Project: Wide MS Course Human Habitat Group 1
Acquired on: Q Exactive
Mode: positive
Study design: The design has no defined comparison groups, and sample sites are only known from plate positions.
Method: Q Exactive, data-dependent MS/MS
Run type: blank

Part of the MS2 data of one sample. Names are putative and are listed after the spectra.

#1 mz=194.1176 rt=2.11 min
194.1174   100 <precursor>
170.9733   3
136.0475   5
135.0440   48 <C8H7O2+>
133.0861   3
113.9641   3
109.9602   2
107.0507   4
89.0602   10
#2 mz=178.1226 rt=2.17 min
178.1224   100 <precursor>
174.9851   3
172.9547   3
161.0603   4
155.9770   2
147.0439   6
120.0529   4
119.0493   44 <C8H7O+>
98.9857   2
91.0547   13 <C7H7+>
88.0228   2
#3 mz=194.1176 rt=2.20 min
194.1175   100 <precursor>
170.9728   2
136.0476   5
135.0441   48 <C8H7O2+>
133.0859   2
113.9639   2
109.9592   2
107.0494   4 <C7H7O+>
89.0602   9
#4 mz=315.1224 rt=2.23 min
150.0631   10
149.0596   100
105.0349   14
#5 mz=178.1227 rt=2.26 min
178.1225   100 <precursor>
174.9874   3
172.9546   3
161.0595   3
155.9765   2
147.0440   7
133.0661   2 <C9H9O+>
120.0525   4
119.0493   45 <C8H7O+>
91.0547   11 <C7H7+>
88.0227   2
#6 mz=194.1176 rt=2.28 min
194.1174   100 <precursor>
138.0661   2
136.0472   4
135.0440   46 <C8H7O2+>
133.0860   3
113.9639   3
107.0495   3 <C7H7O+>
89.0602   10
#7 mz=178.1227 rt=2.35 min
178.1225   100 <precursor>
174.9874   3
172.9547   4
161.0602   4
147.0459   6
121.0664   2
120.0527   4
119.0494   47 <C8H7O+>
98.9856   2
91.0547   12 <C7H7+>
88.0229   2
#8 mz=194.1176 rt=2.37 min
194.1174   100 <precursor>
172.9523   2
170.9753   2
138.0681   2
136.0474   5
135.0440   47 <C8H7O2+>
133.0861   2
113.9652   2
109.9602   2
107.0506   4
89.0602   9
#9 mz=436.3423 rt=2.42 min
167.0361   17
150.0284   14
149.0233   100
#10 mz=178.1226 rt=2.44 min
178.1225   100 <precursor>
174.9850   3
172.9524   4
161.0619   4
155.9765   2
147.0439   6
120.0544   3
119.0493   46 <C8H7O+>
91.0546   13 <C7H7+>
88.0229   2
#11 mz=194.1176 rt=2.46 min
194.1174   100 <precursor>
170.9730   2
138.0678   2
136.0475   5
135.0440   48 <C8H7O2+>
133.0860   3
113.9639   4
107.0496   3 <C7H7O+>
89.0601   9
#12 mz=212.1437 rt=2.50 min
212.1436   54 <precursor>
181.1038   9
149.0619   13
120.0823   9
109.1020   4 <C8H13+>
105.0349   10
92.0590   8
91.0547   100 <C7H7+>
88.0763   21
83.0227   4
#13 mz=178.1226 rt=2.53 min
178.1224   100 <precursor>
174.9871   2
172.9523   4
161.0616   4
155.9764   2
147.0439   6
120.0541   4
119.0493   45 <C8H7O+>
91.0556   11
88.0230   3
#14 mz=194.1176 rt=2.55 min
194.1175   100 <precursor>
136.0473   5
135.0441   46 <C8H7O2+>
133.0859   2
113.9638   4
109.9587   2
107.0494   3 <C7H7O+>
89.0602   10
#15 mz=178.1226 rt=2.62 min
178.1225   100 <precursor>
174.9874   3
172.9545   2
161.0595   3
155.9767   2
147.0458   7
120.0526   5
119.0493   45 <C8H7O+>
91.0547   14 <C7H7+>
88.0229   2
#16 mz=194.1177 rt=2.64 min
194.1174   100 <precursor>
138.0662   2
136.0473   5
135.0440   49 <C8H7O2+>
133.0859   2
113.9640   5
109.9603   2
107.0495   3 <C7H7O+>
89.0602   11
#17 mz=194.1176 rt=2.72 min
194.1174   100 <precursor>
170.9755   2
136.0474   4
135.0440   49 <C8H7O2+>
133.0860   4
131.9744   3
113.9639   5
107.0495   4 <C7H7O+>
89.0602   12
#18 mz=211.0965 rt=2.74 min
211.0980   12 <precursor>
193.1245   6
193.0879   4
168.0782   5
167.0716   5 <C9H11O3+>
153.0920   8 <C9H13O2+>
151.0394   9 <C8H7O3+>
150.0654   21
149.0597   100 <C9H9O2+>
135.1178   5
135.0817   6 <C9H11O+>
123.0816   5 <C8H11O+>
117.9992   10
109.1021   10 <C8H13+>
109.0661   11 <C7H9O+>
107.0868   4 <C8H11+>
105.0338   63 <C7H5O+>
99.9881   7
99.0453   14 <C5H7O2+>
95.0869   11
95.0506   12
93.0711   6 <C7H9+>
91.0556   44
88.0768   6
84.9609   6
83.0227   5
81.0710   5 <C6H9+>
#19 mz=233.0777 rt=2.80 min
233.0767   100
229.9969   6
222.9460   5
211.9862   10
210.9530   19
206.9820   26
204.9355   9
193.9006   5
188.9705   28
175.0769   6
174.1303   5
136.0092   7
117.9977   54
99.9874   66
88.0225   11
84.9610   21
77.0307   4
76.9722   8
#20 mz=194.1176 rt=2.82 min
194.1174   100 <precursor>
170.9729   2
138.0661   3
136.0475   4
135.0440   45 <C8H7O2+>
133.0875   4
131.9759   2
113.9641   5
107.0495   3 <C7H7O+>
89.0602   12

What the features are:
1 (194.1176): Ion formula C11H16NO2+; adduct and structure open.
2 (178.1226): Ion formula C11H16NO+; adduct and structure open.
3 (194.1176): Ion formula C11H16NO2+; adduct and structure open.
4 (315.1224): Unknown.
5 (178.1227): Ion formula C11H16NO+; adduct and structure open.
6 (194.1176): Ion formula C11H16NO2+; adduct and structure open.
7 (178.1227): Ion formula C11H16NO+; adduct and structure open.
8 (194.1176): Ion formula C11H16NO2+; adduct and structure open.
9 (436.3423): No annotation.
10 (178.1226): Ion formula C11H16NO+; adduct and structure open.
11 (194.1176): Ion formula C11H16NO2+; adduct and structure open.
12 (212.1437): Ion formula C15H18N+; adduct and structure open.
13 (178.1226): Ion formula C11H16NO+; adduct and structure open.
14 (194.1176): Ion formula C11H16NO2+; adduct and structure open.
15 (178.1226): Ion formula C11H16NO+; adduct and structure open.
16 (194.1177): Ion formula C11H16NO2+; adduct and structure open.
17 (194.1176): Ion formula C11H16NO2+; adduct and structure open.
18 (211.0965): C11H15O4+; most likely C11H14O4 as [M+H]+. No structure assigned.
Chance of each structure for C11H14O4 [M+H]+: 2-(2-Hydroxyethoxy)ethyl benzoate, O=C(OCCOCCO)c1ccccc1 (0.53) | none of these (0.47)
19 (233.0777): Unassigned.
20 (194.1176): Ion formula C11H16NO2+; adduct and structure open.
